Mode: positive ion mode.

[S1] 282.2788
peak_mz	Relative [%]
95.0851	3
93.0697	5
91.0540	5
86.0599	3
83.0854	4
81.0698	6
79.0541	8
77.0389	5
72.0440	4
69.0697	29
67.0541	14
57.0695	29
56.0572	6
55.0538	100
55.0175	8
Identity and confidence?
The ion is C18H36NO+. Retention 14.7 min.
Fragment ions: 55.0175: C3H3O+; 55.0538: C4H7+; 57.0695: C4H9+; 67.0541: C5H7+; 69.0697: C5H9+; 72.0440: C3H6NO+; 77.0389: C6H5+; 79.0541: C6H7+; 81.0698: C6H9+; 91.0540: C7H7+; 93.0697: C7H9+

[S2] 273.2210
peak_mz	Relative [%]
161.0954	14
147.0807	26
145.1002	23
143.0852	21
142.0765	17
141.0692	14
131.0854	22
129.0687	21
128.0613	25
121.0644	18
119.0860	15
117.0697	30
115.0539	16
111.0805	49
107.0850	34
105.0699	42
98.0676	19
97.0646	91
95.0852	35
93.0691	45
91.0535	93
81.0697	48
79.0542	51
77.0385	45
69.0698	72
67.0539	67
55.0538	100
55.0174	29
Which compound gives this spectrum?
Likely formula C19H28O ([M+H]+, ion C19H29O+). Retention 15.2 min.
Fragment ions: 55.0174: C3H3O+; 55.0538: C4H7+; 67.0539: C5H7+; 69.0698: C5H9+; 77.0385: C6H5+; 79.0542: C6H7+; 81.0697: C6H9+; 91.0535: C7H7+; 93.0691: C7H9+; 95.0852: C7H11+; 97.0646: C6H9O+; 105.0699: C8H9+; 107.0850: C8H11+; 111.0805: C7H11O+; 115.0539: C9H7+; 117.0697: C9H9+; 119.0860: C9H11+; 121.0644: C8H9O+; 128.0613: C10H8+•; 131.0854: C10H11+; 141.0692: C11H9+; 143.0852: C11H11+; 145.1002: C11H13+; 147.0807: C10H11O+; 161.0954: C11H13O+

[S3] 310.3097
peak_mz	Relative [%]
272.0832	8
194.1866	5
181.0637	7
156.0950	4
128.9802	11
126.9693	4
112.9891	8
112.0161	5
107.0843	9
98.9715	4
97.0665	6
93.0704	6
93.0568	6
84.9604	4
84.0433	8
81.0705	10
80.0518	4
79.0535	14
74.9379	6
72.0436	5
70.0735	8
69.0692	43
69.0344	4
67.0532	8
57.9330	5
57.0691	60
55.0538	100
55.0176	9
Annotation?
The ion is C20H40NO+. Retention 16.4 min.
Fragment ions: 55.0176: C3H3O+; 55.0538: C4H7+; 57.0691: C4H9+; 67.0532: C5H7+; 69.0692: C5H9+; 72.0436: C3H6NO+; 79.0535: C6H7+; 81.0705: C6H9+; 93.0704: C7H9+

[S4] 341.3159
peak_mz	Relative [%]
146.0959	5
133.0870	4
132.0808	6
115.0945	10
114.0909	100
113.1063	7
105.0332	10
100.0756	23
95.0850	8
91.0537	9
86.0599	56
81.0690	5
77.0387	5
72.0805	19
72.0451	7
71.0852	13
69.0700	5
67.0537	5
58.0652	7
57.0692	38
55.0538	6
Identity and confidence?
Likely formula C20H40N2O2 ([M+H]+, ion C20H41N2O2+). Retention 11.9 min.
Fragment ions: 55.0538: C4H7+; 57.0692: C4H9+; 58.0652: C3H8N+; 67.0537: C5H7+; 69.0700: C5H9+; 71.0852: C5H11+; 72.0451: C3H6NO+; 72.0805: C4H10N+; 77.0387: C6H5+; 81.0690: C6H9+; 86.0599: C4H8NO+; 91.0537: C7H7+; 95.0850: C7H11+; 100.0756: C5H10NO+; 105.0332: C7H5O+; 113.1063: C6H13N2+; 114.0909: C6H12NO+; 132.0808: C9H10N+; 146.0959: C10H12N+

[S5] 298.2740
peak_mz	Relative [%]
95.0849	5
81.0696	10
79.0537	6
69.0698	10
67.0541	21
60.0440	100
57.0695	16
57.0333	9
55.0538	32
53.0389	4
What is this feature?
The ion is C18H36NO2+. Retention 13.4 min.
Fragment ions: 55.0538: C4H7+; 57.0333: C3H5O+; 57.0695: C4H9+; 60.0440: C2H6NO+; 67.0541: C5H7+; 69.0698: C5H9+; 79.0537: C6H7+; 81.0696: C6H9+; 95.0849: C7H11+

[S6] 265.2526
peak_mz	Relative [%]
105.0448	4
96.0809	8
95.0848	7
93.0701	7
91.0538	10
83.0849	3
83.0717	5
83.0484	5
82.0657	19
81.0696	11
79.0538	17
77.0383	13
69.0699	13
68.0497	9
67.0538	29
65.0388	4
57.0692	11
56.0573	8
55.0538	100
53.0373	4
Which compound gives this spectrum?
The ion is C18H33O+. Retention 12.7 min.
Fragment ions: 55.0538: C4H7+; 57.0692: C4H9+; 65.0388: C5H5+; 67.0538: C5H7+; 69.0699: C5H9+; 77.0383: C6H5+; 79.0538: C6H7+; 81.0696: C6H9+; 83.0484: C5H7O+; 91.0538: C7H7+; 93.0701: C7H9+; 95.0848: C7H11+

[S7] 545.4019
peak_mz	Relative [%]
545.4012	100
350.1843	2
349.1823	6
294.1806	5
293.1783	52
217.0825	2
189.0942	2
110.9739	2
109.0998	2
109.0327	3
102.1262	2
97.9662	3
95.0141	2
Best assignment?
No annotation. Retention 14.9 min.

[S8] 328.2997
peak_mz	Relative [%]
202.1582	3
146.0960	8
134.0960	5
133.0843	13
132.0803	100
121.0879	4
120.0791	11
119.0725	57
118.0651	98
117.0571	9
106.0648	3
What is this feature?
Tentative composition C23H38N+. Retention 11.6 min.
Fragment ions: 118.0651: C8H8N+; 119.0725: C8H9N+•; 132.0803: C9H10N+; 134.0960: C9H12N+; 146.0960: C10H12N+

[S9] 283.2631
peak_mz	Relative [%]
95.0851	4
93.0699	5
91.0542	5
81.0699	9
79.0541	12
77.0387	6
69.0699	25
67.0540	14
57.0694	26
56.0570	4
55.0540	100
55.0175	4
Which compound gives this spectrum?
The ion is C18H35O2+. Likely class: Fatty Acyls. Retention 12.6 min.
Fragment ions: 55.0540: C4H7+; 57.0694: C4H9+; 67.0540: C5H7+; 69.0699: C5H9+; 77.0387: C6H5+; 79.0541: C6H7+; 81.0699: C6H9+; 91.0542: C7H7+; 93.0699: C7H9+

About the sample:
Listed for the study as a whole: bacterial community associated with wheatgrass, Agropyron cristatum
MS platform: Agilent iFunnel 6550 Q-ToF LC/MS System
Study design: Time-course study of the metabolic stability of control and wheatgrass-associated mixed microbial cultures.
Material: mixed microbial culture
Data set: Metabolic output from Wheatgrass Mixed Microbial Culture
Tags: stability, MMC
